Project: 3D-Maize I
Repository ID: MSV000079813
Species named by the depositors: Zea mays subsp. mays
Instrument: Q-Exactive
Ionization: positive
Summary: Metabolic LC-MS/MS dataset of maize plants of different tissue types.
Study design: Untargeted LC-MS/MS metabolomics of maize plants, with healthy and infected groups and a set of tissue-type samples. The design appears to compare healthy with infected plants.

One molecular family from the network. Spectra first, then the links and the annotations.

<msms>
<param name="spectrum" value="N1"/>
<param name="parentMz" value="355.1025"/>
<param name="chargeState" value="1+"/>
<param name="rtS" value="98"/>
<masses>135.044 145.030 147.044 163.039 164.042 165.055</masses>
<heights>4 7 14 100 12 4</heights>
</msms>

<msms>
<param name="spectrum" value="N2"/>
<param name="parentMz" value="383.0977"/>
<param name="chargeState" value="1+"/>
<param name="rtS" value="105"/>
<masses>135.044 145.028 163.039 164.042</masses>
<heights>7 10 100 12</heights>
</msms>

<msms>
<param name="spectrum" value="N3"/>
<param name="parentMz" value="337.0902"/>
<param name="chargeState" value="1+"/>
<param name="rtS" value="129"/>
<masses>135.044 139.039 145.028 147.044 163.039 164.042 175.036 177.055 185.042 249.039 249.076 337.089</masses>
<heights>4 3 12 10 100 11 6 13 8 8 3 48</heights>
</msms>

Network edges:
N2 vs N1: delta m/z 27.995, +CO
N1 vs N3: delta m/z 18.012, +H2O

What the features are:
N1: Characteristic ions: 163.039 caffeoyl acylium. Putatively Chlorogenic Acid (C16H18O9, [M+H]+): OC1(C(=O)O)CC(O)C(O)C(OC(=O)C=Cc2ccc(O)c(O)c2)C1 Ambiguous: Cryptochlorogenic acid (O=C(C=Cc1ccc(O)c(O)c1)OC1C(O)CC(O)(C(=O)O)CC1O) fits too. Belongs to Organooxygen compounds.
N2: Likely formula C17H18O10 ([M+H]+, ion C17H19O10+). Likely class: Cinnamic acids and derivatives.
N3: Formula only (level 4): ion C16H17O8+; adduct uncertain.
